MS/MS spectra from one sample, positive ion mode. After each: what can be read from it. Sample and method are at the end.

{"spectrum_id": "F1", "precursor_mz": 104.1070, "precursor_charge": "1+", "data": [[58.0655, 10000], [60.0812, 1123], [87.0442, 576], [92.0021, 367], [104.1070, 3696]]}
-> The ion is C5H14NO+. Likely class: Organonitrogen compounds. Confidence 1.00. Eluted at 26.5 min. Collision energy 53.
Fragment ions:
- 58.0655 C3H8N+ loss of C2H6O
- 60.0812 C3H10N+ loss of C2H4O
- 104.1070 C5H14NO+ precursor

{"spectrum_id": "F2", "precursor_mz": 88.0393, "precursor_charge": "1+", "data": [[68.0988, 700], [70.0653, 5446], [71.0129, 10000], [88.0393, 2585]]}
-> The ion is C3H6NO2+. Confidence 1.00. Eluted at 26.5 min. Collision energy 53.
Fragment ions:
- 71.0129 C3H3O2+ loss of NH3
- 88.0393 C3H6NO2+ precursor

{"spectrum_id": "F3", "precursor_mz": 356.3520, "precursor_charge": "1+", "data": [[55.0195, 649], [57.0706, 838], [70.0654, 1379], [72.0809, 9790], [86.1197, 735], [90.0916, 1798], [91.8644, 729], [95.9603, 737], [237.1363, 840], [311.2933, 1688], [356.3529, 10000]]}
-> C22H46NO2+; most likely C22H45NO2 as [M+H]+. No structure assigned. Likely class: Fatty Acyls. Confidence 0.98. Eluted at 26.5 min. Collision energy 53.
Fragment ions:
- 57.0706 C4H9+
- 70.0654 C4H8N+
- 72.0809 C4H10N+
- 90.0916 C4H12NO+
- 356.3529 C22H46NO2+ precursor
Candidates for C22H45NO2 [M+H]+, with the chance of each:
- 2-(dimethylamino)ethyl octadecanoate, CCCCCCCCCCCCCCCCCC(=O)OCCN(C)C, p=28%
- 1-(dimethylamino)ethyl octadecanoate, CCCCCCCCCCCCCCCCCC(=O)OC(C)N(C)C, p=4%
- none of these, p=68%

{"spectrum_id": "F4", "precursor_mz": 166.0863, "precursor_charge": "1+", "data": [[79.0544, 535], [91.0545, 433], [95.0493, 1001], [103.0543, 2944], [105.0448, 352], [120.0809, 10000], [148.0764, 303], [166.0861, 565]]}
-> Neutral formula C9H11NO2 ([M+H]+); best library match Phenylalanine, SMILES NC(Cc1ccccc1)C(=O)O. Belongs to Carboxylic acids and derivatives. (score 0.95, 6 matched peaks). Eluted at 26.5 min. Collision energy 53.
Fragment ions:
- 79.0544 C6H7+ loss of C3H5NO2
- 91.0545 C7H7+ benzyl/tropylium
- 95.0493 C6H7O+ loss of C3H5NO
- 103.0543 C8H7+ loss of CH5NO2
- 120.0809 C8H10N+ phenylalanine immonium
- 166.0861 C9H12NO2+ precursor

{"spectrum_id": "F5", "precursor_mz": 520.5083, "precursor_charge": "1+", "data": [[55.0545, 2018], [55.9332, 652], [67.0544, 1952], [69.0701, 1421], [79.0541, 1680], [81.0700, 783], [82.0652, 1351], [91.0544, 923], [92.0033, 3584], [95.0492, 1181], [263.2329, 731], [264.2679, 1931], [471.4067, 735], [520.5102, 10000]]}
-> Fragments are those of a ceramide. Mass fits Cer 18:1;O2/16:0, C34H67NO3, as [M+H-H2O]+. Eluted at 26.6 min. Collision energy 53.
Fragment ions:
- 55.0545 C4H7+
- 67.0544 C5H7+
- 69.0701 C5H9+
- 79.0541 C6H7+
- 81.0700 C6H9+
- 82.0652 C5H8N+
- 91.0544 C7H7+
- 95.0492 C6H7O+
- 264.2679 C18H34N+
- 520.5102 C34H66NO2+ precursor

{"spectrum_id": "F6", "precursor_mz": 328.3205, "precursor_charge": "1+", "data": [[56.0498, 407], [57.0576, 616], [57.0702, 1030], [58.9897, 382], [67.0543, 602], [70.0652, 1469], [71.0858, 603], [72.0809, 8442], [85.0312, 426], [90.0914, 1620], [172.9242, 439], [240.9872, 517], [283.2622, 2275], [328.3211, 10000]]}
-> C20H42NO2+; most likely C20H41NO2 as [M+H]+. No structure assigned. Likely class: Fatty Acyls. Confidence 0.96. Eluted at 26.6 min. Collision energy 53.
Fragment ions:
- 56.0498 C3H6N+
- 57.0702 C4H9+
- 67.0543 C5H7+
- 70.0652 C4H8N+
- 71.0858 C5H11+
- 72.0809 C4H10N+
- 90.0914 C4H12NO+
- 328.3211 C20H42NO2+ precursor
Candidates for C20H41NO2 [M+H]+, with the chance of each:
- 2-(dimethylamino)ethyl hexadecanoate, CCCCCCCCCCCCCCCC(=O)OCCN(C)C, p=16%
- 1-(dimethylamino)ethyl hexadecanoate, CCCCCCCCCCCCCCCC(=O)OC(C)N(C)C, p=9%
- none of these, p=75%

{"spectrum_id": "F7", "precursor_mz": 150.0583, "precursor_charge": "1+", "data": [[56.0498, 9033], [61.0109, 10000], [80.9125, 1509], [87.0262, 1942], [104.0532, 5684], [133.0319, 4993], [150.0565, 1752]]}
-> C5H11NO2S, seen as [M+H]+. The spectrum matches Methionine, CSCCC(N)C(=O)O (MSI level 2). Compound class: Organic acids and derivatives / Carboxylic acids and derivatives. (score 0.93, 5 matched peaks). Eluted at 26.6 min. Collision energy 53.
Fragment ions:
- 56.0498 C3H6N+ loss of C2H6O2S
- 61.0109 C2H5S+ loss of C3H7NO2
- 87.0262 C4H7S+ loss of CH5NO2
- 104.0532 C4H10NS+ loss of CH2O2
- 133.0319 C5H9O2S+ loss of NH3

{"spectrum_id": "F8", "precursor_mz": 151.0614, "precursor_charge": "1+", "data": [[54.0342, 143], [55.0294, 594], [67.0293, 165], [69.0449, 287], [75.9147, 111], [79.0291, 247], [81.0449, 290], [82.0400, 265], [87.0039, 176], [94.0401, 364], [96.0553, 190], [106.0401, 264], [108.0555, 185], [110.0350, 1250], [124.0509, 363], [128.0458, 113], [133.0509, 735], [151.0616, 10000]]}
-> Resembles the [M+H]+ spectrum of Hypoxanthine (O=c1[nH]cnc2[nH]cnc12, m/z 137.0458); the precursor differs by +CH2. 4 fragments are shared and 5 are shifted. That gives C6H6N4O ([M+H]+). The link is tentative. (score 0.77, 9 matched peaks). Eluted at 26.7 min. Collision energy 53.
Fragment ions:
- 54.0342 C3H4N+ loss of C3H3N3O
- 55.0294 C2H3N2+ loss of C4H4N2O
- 67.0293 C3H3N2+ loss of C3H4N2O
- 69.0449 C3H5N2+ loss of C3H2N2O
- 79.0291 C4H3N2+ loss of C2H4N2O
- 81.0449 C4H5N2+ loss of C2H2N2O
- 82.0400 C3H4N3+ loss of C3H3NO
- 94.0401 C4H4N3+ loss of C2H3NO
- 96.0553 C4H6N3+ loss of C2HNO
- 106.0401 C5H4N3+ loss of CH3NO
- 108.0555 C5H6N3+ loss of HNCO
- 110.0350 C4H4N3O+ loss of C2H3N
- 124.0509 C5H6N3O+ loss of HCN
- 133.0509 C6H5N4+ loss of H2O
- 151.0616 C6H7N4O+ precursor

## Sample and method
Sample origin: Mus musculus
Mass spectrometer: Thermo Q Exactive Orbitrap
Material: duodenum intestinal content
Treatment: vehicle (saline)
Time: 4 h after injection
This injection: sample source: Intestinal content; treatment group: Vehicle; chromatography: HILIC; Merck SeQuant ZIC-HILIC (150 x 2.1 mm, 5 µm)
Title: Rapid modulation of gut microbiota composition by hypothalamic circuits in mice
